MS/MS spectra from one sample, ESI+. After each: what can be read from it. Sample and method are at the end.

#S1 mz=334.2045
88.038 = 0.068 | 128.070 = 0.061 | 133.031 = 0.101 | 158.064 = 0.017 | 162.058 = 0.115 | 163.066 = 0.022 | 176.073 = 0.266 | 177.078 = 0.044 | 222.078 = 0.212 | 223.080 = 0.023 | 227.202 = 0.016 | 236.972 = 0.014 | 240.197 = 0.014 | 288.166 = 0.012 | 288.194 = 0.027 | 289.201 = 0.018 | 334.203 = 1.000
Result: Likely formula C16H31NO4S ([M+H]+, ion C16H32NO4S+). Estimated probability 0.96. Retention 173 s.
Peak formulas, by exact mass: 128.070: C6H10NO2+; 133.031: C5H9O2S+; 158.064: C7H12NOS+ (loss of C9H20O3); 162.058: C6H12NO2S+ (loss of C10H20O2); 176.073: C7H14NO2S+ (loss of C9H18O2); 222.078: C8H16NO4S+ (loss of C8H16); 227.202: C14H27O2+ (loss of C2H5NO2S); 334.203: C16H32NO4S+ (precursor)

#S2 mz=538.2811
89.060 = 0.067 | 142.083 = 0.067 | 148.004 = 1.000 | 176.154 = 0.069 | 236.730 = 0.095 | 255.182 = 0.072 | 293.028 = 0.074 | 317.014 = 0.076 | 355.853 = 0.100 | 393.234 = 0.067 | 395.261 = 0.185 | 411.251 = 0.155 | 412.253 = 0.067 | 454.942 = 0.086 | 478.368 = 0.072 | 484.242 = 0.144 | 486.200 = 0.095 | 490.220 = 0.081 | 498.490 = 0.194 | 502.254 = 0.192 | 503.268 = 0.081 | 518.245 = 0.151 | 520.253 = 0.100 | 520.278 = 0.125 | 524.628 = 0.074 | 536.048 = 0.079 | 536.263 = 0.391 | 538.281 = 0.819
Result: The ion is C26H45NNaO7S+. Estimated probability 0.96. Retention 155 s.
Peak formulas, by exact mass: 142.083: C5H13NNaO2+; 538.281: C26H45NNaO7S+ (precursor)

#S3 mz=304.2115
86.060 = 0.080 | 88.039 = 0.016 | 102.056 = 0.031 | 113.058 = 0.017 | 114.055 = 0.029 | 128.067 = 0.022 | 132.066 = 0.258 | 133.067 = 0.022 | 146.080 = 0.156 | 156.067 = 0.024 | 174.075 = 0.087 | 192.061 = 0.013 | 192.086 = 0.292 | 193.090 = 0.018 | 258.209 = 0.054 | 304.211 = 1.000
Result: Likely formula C15H29NO5 ([M+H]+, ion C15H30NO5+). Likely class: Carboxylic acids and derivatives. Estimated probability 0.97. Retention 161 s.
Peak formulas, by exact mass: 86.060: C4H8NO+; 88.039: C3H6NO2+; 113.058: C6H9O2+ (loss of C9H21NO3); 114.055: C5H8NO2+ (loss of C10H22O3); 132.066: C5H10NO3+ (loss of C10H20O2); 146.080: C6H12NO3+ (loss of C9H18O2); 174.075: C7H12NO4+ (loss of C8H18O); 192.086: C7H14NO5+ (loss of C8H16); 304.211: C15H30NO5+ (precursor)

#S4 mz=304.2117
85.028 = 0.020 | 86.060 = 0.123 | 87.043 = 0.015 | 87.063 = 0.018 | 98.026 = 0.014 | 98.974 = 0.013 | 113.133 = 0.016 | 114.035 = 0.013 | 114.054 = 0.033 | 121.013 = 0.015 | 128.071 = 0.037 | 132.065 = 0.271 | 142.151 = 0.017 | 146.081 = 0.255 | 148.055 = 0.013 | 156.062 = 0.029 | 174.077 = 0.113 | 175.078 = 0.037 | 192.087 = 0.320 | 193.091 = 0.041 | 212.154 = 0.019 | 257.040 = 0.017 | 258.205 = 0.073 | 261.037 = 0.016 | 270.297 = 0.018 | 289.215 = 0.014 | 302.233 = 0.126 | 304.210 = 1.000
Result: Likely formula C15H29NO5 ([M+H]+, ion C15H30NO5+). Likely class: Carboxylic acids and derivatives. Estimated probability 0.96. Retention 164 s.
Peak formulas, by exact mass: 85.028: C4H5O2+; 86.060: C4H8NO+; 87.043: C4H7O2+; 113.133: C8H17+ (loss of C7H13NO5); 114.054: C5H8NO2+ (loss of C10H22O3); 121.013: C3H5O5+ (loss of C12H25N); 128.071: C6H10NO2+ (loss of C9H20O3); 132.065: C5H10NO3+ (loss of C10H20O2); 146.081: C6H12NO3+ (loss of C9H18O2); 174.077: C7H12NO4+ (loss of C8H18O); 192.087: C7H14NO5+ (loss of C8H16); 258.205: C14H28NO3+ (loss of CH2O2); 304.210: C15H30NO5+ (precursor)

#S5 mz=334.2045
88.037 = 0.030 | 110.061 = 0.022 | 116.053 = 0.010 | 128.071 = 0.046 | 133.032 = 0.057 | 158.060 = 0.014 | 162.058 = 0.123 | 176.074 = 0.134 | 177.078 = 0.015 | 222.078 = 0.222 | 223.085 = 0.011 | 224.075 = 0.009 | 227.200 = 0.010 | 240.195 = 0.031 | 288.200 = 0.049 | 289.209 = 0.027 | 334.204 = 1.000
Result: Likely formula C16H31NO4S ([M+H]+, ion C16H32NO4S+). Estimated probability 0.97. Retention 173 s.
Peak formulas, by exact mass: 110.061: C6H8NO+; 116.053: C5H10NS+; 128.071: C6H10NO2+; 133.032: C5H9O2S+; 162.058: C6H12NO2S+ (loss of C10H20O2); 176.074: C7H14NO2S+ (loss of C9H18O2); 222.078: C8H16NO4S+ (loss of C8H16); 227.200: C14H27O2+ (loss of C2H5NO2S); 240.195: C14H26NO2+ (loss of C2H6O2S); 288.200: C15H30NO2S+ (loss of CH2O2); 334.204: C16H32NO4S+ (precursor)

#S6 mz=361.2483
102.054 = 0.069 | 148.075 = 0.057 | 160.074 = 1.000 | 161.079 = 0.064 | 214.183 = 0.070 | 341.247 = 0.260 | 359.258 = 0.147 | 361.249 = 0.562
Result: Likely formula C21H32N2O3 ([M+H]+, ion C21H33N2O3+). Likely class: Indoles and derivatives. Estimated probability 0.94. Retention 175 s.
Peak formulas, by exact mass: 102.054: C4H8NO2+; 148.075: C9H10NO+; 160.074: C10H10NO+; 361.249: C21H33N2O3+ (precursor)
Possible structures for C21H32N2O3 [M+H]+ (probability): 3-hydroxyundecanoyl serotonin, CCCCCCCCC(O)CC(=O)NCCc1c[nH]c2ccc(O)cc12 (in silico), p=11%; something else, p=89%

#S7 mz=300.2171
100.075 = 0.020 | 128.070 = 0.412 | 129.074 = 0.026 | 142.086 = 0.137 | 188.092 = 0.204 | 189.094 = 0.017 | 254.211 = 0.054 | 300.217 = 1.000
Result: Likely formula C16H29NO4 ([M+H]+, ion C16H30NO4+). Likely class: Carboxylic acids and derivatives. Estimated probability 0.99. Retention 166 s.
Peak formulas, by exact mass: 100.075: C5H10NO+; 128.070: C6H10NO2+ (loss of C10H20O2); 142.086: C7H12NO2+ (loss of C9H18O2); 188.092: C8H14NO4+ (loss of C8H16); 254.211: C15H28NO2+ (loss of CH2O2); 300.217: C16H30NO4+ (precursor)
Possible structures for C16H29NO4 [M+H]+ (probability): 4-(2-ethylhexoxy)-4-oxo-2-pyrrolidin-1-ylbutanoic acid, CCCCC(CC)COC(=O)CC(C(=O)O)N1CCCC1, p=22%; CCCCC(CC)COC(=O)CCN1CCCC1C(=O)O (in silico), p=8%; something else, p=70%

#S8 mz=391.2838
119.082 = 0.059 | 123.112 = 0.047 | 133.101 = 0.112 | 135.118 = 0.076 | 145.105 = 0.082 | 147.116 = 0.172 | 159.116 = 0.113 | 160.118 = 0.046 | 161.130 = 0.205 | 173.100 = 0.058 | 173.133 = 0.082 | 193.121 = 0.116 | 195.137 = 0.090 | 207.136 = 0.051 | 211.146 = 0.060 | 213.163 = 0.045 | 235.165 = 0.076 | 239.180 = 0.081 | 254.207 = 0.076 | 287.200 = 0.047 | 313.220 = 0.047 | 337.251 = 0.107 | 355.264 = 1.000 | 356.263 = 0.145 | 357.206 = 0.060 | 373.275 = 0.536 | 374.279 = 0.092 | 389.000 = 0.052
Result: The ion is C24H39O4+. Estimated probability 1.00. Retention 172 s.
Peak formulas, by exact mass: 133.101: C10H13+; 147.116: C11H15+; 159.116: C12H15+; 173.133: C13H17+; 193.121: C12H17O2+ (loss of C12H22O2); 195.137: C12H19O2+ (loss of C12H20O2); 211.146: C16H19+ (loss of C8H20O4); 213.163: C16H21+ (loss of C8H18O4); 287.200: C19H27O2+ (loss of C5H12O2); 337.251: C24H33O+ (loss of 3 H2O); 355.264: C24H35O2+ (loss of 2 H2O); 373.275: C24H37O3+ (loss of H2O)

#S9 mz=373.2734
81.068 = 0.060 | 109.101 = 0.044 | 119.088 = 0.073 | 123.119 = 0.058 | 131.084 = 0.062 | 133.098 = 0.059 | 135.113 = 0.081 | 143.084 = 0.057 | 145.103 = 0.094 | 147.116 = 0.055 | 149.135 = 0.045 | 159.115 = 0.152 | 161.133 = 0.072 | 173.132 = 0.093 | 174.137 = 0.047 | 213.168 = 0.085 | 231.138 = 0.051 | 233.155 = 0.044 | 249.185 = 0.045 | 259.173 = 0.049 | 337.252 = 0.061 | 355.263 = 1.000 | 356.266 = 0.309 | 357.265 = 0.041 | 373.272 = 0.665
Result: The ion is C24H37O3+. Estimated probability 1.00. Retention 171 s.
Peak formulas, by exact mass: 81.068: C6H9+; 109.101: C8H13+; 131.084: C10H11+; 143.084: C11H11+; 147.116: C11H15+; 159.115: C12H15+; 161.133: C12H17+; 173.132: C13H17+; 231.138: C15H19O2+ (loss of C9H18O); 249.185: C16H25O2+ (loss of C8H12O); 337.252: C24H33O+ (loss of 2 H2O); 355.263: C24H35O2+ (loss of H2O); 373.272: C24H37O3+ (precursor)

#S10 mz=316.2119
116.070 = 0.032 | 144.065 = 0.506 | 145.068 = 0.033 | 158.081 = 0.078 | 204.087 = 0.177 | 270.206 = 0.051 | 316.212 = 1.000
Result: Likely formula C16H29NO5 ([M+H]+, ion C16H30NO5+). Estimated probability 0.99. Retention 159 s.
Peak formulas, by exact mass: 116.070: C5H10NO2+; 144.065: C6H10NO3+ (loss of C10H20O2); 158.081: C7H12NO3+ (loss of C9H18O2); 204.087: C8H14NO5+ (loss of C8H16); 270.206: C15H28NO3+ (loss of CH2O2); 316.212: C16H30NO5+ (precursor)

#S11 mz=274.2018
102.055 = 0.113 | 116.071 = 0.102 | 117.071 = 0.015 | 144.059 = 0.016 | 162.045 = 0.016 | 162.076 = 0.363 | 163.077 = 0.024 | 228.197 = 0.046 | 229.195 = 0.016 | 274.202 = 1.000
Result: Likely formula C14H27NO4 ([M+H]+, ion C14H28NO4+). Likely class: Carboxylic acids and derivatives. Estimated probability 0.96. Retention 164 s.
Peak formulas, by exact mass: 102.055: C4H8NO2+ (loss of C10H20O2); 116.071: C5H10NO2+ (loss of C9H18O2); 117.071: C9H9+ (loss of C5H19NO4); 162.076: C6H12NO4+ (loss of C8H16); 274.202: C14H28NO4+ (precursor)

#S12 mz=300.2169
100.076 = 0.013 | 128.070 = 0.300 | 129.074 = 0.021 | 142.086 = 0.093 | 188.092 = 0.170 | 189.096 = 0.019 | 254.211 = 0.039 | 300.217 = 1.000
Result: Likely formula C16H29NO4 ([M+H]+, ion C16H30NO4+). Likely class: Carboxylic acids and derivatives. Estimated probability 0.99. Retention 168 s.
Peak formulas, by exact mass: 100.076: C5H10NO+; 128.070: C6H10NO2+ (loss of C10H20O2); 142.086: C7H12NO2+ (loss of C9H18O2); 188.092: C8H14NO4+ (loss of C8H16); 254.211: C15H28NO2+ (loss of CH2O2); 300.217: C16H30NO4+ (precursor)
Possible structures for C16H29NO4 [M+H]+ (probability): 4-(2-ethylhexoxy)-4-oxo-2-pyrrolidin-1-ylbutanoic acid, CCCCC(CC)COC(=O)CC(C(=O)O)N1CCCC1, p=22%; CCCCC(CC)COC(=O)CCN1CCCC1C(=O)O (in silico), p=8%; something else, p=70%

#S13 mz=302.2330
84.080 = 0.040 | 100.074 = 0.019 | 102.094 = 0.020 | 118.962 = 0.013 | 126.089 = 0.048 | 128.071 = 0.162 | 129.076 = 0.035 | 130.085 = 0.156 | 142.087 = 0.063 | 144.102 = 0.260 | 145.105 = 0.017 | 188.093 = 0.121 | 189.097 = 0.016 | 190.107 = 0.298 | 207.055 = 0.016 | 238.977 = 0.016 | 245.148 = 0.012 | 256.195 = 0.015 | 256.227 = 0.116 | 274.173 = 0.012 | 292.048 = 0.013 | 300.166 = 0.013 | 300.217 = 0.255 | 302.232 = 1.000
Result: The ion is C16H32NO4+. Likely class: Carboxylic acids and derivatives. Estimated probability 0.97. Retention 171 s.
Peak formulas, by exact mass: 84.080: C5H10N+; 128.071: C6H10NO2+ (loss of C10H22O2); 130.085: C6H12NO2+ (loss of C10H20O2); 142.087: C7H12NO2+ (loss of C9H20O2); 144.102: C7H14NO2+ (loss of C9H18O2); 190.107: C8H16NO4+ (loss of C8H16); 256.227: C15H30NO2+ (loss of CH2O2); 302.232: C16H32NO4+ (precursor)

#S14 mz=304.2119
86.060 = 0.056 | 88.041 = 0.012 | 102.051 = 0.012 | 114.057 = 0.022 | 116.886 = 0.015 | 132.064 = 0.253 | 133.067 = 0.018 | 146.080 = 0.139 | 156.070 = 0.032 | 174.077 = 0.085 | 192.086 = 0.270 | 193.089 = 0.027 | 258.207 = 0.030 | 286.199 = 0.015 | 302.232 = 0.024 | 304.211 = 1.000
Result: Likely formula C15H29NO5 ([M+H]+, ion C15H30NO5+). Estimated probability 0.98. Retention 163 s.
Peak formulas, by exact mass: 86.060: C4H8NO+; 132.064: C5H10NO3+ (loss of C10H20O2); 146.080: C6H12NO3+ (loss of C9H18O2); 174.077: C7H12NO4+ (loss of C8H18O); 192.086: C7H14NO5+ (loss of C8H16); 258.207: C14H28NO3+ (loss of CH2O2); 286.199: C15H28NO4+ (loss of H2O); 304.211: C15H30NO5+ (precursor)

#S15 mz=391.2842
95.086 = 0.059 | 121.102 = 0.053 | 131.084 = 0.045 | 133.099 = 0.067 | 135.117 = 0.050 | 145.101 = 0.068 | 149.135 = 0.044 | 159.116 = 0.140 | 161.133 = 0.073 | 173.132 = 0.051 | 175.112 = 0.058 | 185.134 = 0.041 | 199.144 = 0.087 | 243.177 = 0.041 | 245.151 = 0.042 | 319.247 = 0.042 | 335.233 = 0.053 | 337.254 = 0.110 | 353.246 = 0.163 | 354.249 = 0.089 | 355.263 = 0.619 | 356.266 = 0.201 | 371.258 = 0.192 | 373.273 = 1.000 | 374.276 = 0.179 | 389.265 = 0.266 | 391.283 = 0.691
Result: The ion is C24H39O4+. Estimated probability 1.00. Retention 178 s.
Peak formulas, by exact mass: 95.086: C7H11+; 121.102: C9H13+; 135.117: C10H15+; 145.101: C11H13+; 159.116: C12H15+; 161.133: C12H17+; 173.132: C13H17+; 175.112: C12H15O+; 337.254: C24H33O+ (loss of 3 H2O); 355.263: C24H35O2+ (loss of 2 H2O); 373.273: C24H37O3+ (loss of H2O); 391.283: C24H39O4+ (precursor)

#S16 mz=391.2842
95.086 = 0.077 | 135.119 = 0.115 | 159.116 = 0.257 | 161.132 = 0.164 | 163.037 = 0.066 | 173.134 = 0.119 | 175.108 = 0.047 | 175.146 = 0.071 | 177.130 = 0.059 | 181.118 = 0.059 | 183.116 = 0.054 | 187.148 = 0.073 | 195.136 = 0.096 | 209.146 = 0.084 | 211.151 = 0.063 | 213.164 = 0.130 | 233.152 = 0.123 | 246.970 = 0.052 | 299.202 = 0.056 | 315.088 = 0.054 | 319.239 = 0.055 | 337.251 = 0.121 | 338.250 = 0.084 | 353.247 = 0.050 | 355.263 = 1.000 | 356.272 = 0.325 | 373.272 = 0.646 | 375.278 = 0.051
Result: The ion is C24H39O4+. Estimated probability 0.98. Retention 174 s.
Peak formulas, by exact mass: 95.086: C7H11+; 159.116: C12H15+; 161.132: C12H17+; 183.116: C14H15+; 187.148: C14H19+; 195.136: C12H19O2+ (loss of C12H20O2); 213.164: C16H21+ (loss of C8H18O4); 233.152: C15H21O2+ (loss of C9H18O2); 319.239: C24H31+ (loss of H8O4); 337.251: C24H33O+ (loss of 3 H2O); 355.263: C24H35O2+ (loss of 2 H2O); 373.272: C24H37O3+ (loss of H2O)

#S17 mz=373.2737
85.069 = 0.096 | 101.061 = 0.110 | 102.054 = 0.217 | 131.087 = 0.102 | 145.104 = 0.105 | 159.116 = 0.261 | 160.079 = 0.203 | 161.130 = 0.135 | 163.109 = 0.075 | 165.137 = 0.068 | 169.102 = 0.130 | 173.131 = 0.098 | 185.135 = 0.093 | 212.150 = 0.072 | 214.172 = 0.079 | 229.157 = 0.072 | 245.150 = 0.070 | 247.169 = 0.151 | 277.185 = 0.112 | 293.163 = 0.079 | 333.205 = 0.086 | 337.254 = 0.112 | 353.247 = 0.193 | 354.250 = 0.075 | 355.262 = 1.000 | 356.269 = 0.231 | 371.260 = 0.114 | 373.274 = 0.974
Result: The ion is C24H37O3+. Estimated probability 0.99. Retention 174 s.
Peak formulas, by exact mass: 101.061: C5H9O2+; 159.116: C12H15+; 169.102: C13H13+; 173.131: C13H17+; 229.157: C16H21O+ (loss of C8H16O2); 247.169: C16H23O2+ (loss of C8H14O); 337.254: C24H33O+ (loss of 2 H2O); 355.262: C24H35O2+ (loss of H2O); 373.274: C24H37O3+ (precursor)

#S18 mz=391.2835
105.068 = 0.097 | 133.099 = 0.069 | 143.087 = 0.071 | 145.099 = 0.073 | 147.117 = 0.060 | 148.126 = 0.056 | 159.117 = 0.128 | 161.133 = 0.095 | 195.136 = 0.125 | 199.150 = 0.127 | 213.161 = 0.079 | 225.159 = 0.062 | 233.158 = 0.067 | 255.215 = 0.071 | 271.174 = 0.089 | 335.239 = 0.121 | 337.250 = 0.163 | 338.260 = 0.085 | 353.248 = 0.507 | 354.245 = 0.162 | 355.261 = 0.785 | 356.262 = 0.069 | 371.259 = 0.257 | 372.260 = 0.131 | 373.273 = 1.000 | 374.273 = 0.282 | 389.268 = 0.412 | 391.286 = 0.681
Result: The ion is C24H39O4+. Estimated probability 1.00. Retention 177 s.
Peak formulas, by exact mass: 105.068: C8H9+; 147.117: C11H15+; 159.117: C12H15+; 161.133: C12H17+; 195.136: C12H19O2+ (loss of C12H20O2); 337.250: C24H33O+ (loss of 3 H2O); 355.261: C24H35O2+ (loss of 2 H2O); 373.273: C24H37O3+ (loss of H2O); 391.286: C24H39O4+ (precursor)

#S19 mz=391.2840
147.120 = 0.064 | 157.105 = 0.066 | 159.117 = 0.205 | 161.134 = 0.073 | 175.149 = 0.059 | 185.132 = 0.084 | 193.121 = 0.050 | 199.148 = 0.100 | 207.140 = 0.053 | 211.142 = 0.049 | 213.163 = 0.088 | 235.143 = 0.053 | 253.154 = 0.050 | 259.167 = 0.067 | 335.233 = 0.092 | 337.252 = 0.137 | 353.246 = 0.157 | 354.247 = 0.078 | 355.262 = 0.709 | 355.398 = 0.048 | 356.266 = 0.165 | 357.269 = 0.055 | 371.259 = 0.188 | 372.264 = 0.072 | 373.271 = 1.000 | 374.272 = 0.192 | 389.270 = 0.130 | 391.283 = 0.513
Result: The ion is C24H39O4+. Estimated probability 1.00. Retention 179 s.
Peak formulas, by exact mass: 159.117: C12H15+; 175.149: C13H19+; 185.132: C14H17+; 193.121: C12H17O2+ (loss of C12H22O2); 199.148: C15H19+ (loss of C9H20O4); 213.163: C16H21+ (loss of C8H18O4); 259.167: C17H23O2+ (loss of C7H16O2); 337.252: C24H33O+ (loss of 3 H2O); 355.262: C24H35O2+ (loss of 2 H2O); 373.271: C24H37O3+ (loss of H2O); 391.283: C24H39O4+ (precursor)

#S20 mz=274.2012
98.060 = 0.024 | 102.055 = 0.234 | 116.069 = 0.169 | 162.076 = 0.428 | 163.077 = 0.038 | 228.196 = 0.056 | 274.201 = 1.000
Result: Likely formula C14H27NO4 ([M+H]+, ion C14H28NO4+). Estimated probability 0.97. Retention 163 s.
Peak formulas, by exact mass: 98.060: C5H8NO+ (loss of C9H20O3); 102.055: C4H8NO2+ (loss of C10H20O2); 116.069: C5H10NO2+ (loss of C9H18O2); 162.076: C6H12NO4+ (loss of C8H16); 228.196: C13H26NO2+ (loss of CH2O2); 274.201: C14H28NO4+ (precursor)

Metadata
Source: Mus musculus
MS platform: maXis
Title: CalTech murine model autism study
